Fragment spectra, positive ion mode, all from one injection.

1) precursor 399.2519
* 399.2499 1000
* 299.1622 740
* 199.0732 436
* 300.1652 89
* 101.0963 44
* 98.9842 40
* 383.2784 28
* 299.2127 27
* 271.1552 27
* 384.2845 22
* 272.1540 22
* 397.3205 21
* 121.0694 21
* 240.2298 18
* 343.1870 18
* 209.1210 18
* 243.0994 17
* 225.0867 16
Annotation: Tentative: Tri(butoxyethyl)phosphate (C18H39O7P, [M+H]+), CCCCOCCOP(=O)(OCCOCCCC)OCCOCCCC, or a close isomer. The spectrum does not separate it from CCCCOC(C)OP(=O)(OC(C)OCCCC)OC(C)OCCCC. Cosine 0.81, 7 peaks. Retention 6.2 min.
Peak formulas, by exact mass: m/z 98.9842 H4O4P+; m/z 101.0963 C6H13O+; m/z 225.0867 C8H18O5P+; m/z 243.0994 C8H20O6P+; m/z 299.1622 C12H28O6P+; m/z 399.2499 C18H40O7P+ precursor

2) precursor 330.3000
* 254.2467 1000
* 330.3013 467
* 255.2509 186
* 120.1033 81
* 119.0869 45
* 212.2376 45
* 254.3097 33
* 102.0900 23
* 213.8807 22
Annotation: Ion C19H40NO3+, likely [M+H]+ of C19H39NO3; structure open. Confidence 0.96. Retention 6.3 min.
Peak formulas, by exact mass: m/z 119.0869 C9H11+; m/z 120.1033 C5H14NO2+; m/z 212.2376 C14H30N+; m/z 254.2467 C16H32NO+ (loss of C3H8O2); m/z 330.3013 C19H40NO3+ precursor

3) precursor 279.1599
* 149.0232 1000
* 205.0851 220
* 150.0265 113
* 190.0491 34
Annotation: Ion C16H23O4+, likely [M+H]+ of C16H22O4; structure open. Likely class: Benzene and substituted derivatives. Confidence 1.00. Retention 6.3 min.
Peak formulas, by exact mass: m/z 149.0232 C8H5O3+; m/z 205.0851 C12H13O3+ (loss of C4H10O)

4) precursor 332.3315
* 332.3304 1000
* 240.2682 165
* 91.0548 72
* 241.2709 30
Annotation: [M]+ of C23H42N: Benzyl-dimethyl-tetradecylammonium, CCCCCCCCCCCCCC[N+](C)(C)Cc1ccccc1, or an isomer much like it. Confidence 0.97. Retention 6.4 min.
Peak formulas, by exact mass: m/z 91.0548 C7H7+; m/z 240.2682 C16H34N+ (loss of C7H8); m/z 332.3304 C23H42N+ precursor
Candidates for C23H42N [M]+, with the chance of each: Benzyl-dimethyl-tetradecylammonium, CCCCCCCCCCCCCC[N+](C)(C)Cc1ccccc1 (0.97); none of these (0.03)

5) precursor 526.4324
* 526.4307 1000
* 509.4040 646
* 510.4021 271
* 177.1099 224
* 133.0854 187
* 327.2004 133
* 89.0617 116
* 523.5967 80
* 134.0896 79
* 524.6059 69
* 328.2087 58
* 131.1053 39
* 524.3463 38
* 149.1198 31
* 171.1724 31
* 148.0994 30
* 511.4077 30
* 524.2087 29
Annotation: The ion is C27H60NO8+. Confidence 0.92. Retention 7.0 min.
Peak formulas, by exact mass: m/z 131.1053 C7H15O2+; m/z 171.1724 C11H23O+; m/z 327.2004 C14H31O8+; m/z 509.4040 C27H57O8+ (loss of NH3); m/z 510.4021 C26H56NO8+ (loss of CH4); m/z 526.4307 C27H60NO8+ precursor

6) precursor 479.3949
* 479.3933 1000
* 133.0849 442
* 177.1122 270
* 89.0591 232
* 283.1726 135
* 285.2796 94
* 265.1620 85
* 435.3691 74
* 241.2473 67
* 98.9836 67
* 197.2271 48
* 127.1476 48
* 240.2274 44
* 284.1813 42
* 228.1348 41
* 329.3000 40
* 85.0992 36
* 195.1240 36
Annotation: Ion C26H55O7+, likely [M+H]+ of C26H54O7; structure open. Confidence 0.93. Retention 7.4 min.
Peak formulas, by exact mass: m/z 85.0992 C6H13+; m/z 127.1476 C9H19+; m/z 195.1240 C8H19O5+; m/z 197.2271 C14H29+; m/z 265.1620 C12H25O6+; m/z 283.1726 C12H27O7+; m/z 285.2796 C18H37O2+; m/z 435.3691 C24H51O6+ (loss of C2H4O); m/z 479.3933 C26H55O7+ precursor
Candidates for C26H54O7 [M+H]+, with the chance of each: 3,6,9,12,15,18-Hexaoxadotriacontan-1-ol, CCCCCCCCCCCCCCOCCOCCOCCOCCOCCOCCO (0.47); none of these (0.53)

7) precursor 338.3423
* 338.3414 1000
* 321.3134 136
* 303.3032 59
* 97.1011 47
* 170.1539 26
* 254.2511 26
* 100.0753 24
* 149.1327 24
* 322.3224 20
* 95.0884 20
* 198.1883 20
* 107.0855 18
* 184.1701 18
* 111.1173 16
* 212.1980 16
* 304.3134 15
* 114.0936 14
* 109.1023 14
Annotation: Ion C22H44NO+, likely [M+H]+ of C22H43NO; structure open. Confidence 0.95. Retention 8.4 min.
Peak formulas, by exact mass: m/z 97.1011 C7H13+; m/z 100.0753 C5H10NO+; m/z 107.0855 C8H11+; m/z 109.1023 C8H13+; m/z 111.1173 C8H15+; m/z 149.1327 C11H17+; m/z 170.1539 C10H20NO+; m/z 184.1701 C11H22NO+; m/z 303.3032 C22H39+ (loss of H2O + NH3); m/z 321.3134 C22H41O+ (loss of NH3); m/z 338.3414 C22H44NO+ precursor

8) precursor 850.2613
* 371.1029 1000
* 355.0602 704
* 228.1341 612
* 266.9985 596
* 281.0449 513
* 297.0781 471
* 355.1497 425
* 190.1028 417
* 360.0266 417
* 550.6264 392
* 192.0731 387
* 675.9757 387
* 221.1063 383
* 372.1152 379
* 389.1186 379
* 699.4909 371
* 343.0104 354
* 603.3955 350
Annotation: No confident match or formula. Retention 9.6 min.

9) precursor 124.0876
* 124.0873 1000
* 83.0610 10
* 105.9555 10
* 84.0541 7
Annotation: The ion is C6H10N3+. Confidence 0.98. Retention 9.9 min.
Peak formulas, by exact mass: m/z 83.0610 C4H7N2+ (loss of C2H3N); m/z 84.0541 C3H6N3+ (loss of C3H4); m/z 124.0873 C6H10N3+ precursor

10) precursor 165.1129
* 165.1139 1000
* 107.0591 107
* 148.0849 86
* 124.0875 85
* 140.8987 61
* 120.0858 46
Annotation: The ion is C8H13N4+. Confidence 0.93. Retention 10.0 min.
Peak formulas, by exact mass: m/z 107.0591 C6H7N2+ (loss of C2H6N2); m/z 124.0875 C6H10N3+ (loss of C2H3N); m/z 148.0849 C8H10N3+ (loss of NH3); m/z 165.1139 C8H13N4+ precursor

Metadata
Species: Homo sapiens
Instrument: maXis
Preparation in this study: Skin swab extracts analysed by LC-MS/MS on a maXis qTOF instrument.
Run details: material: skin swab extract
Title: skin swabs
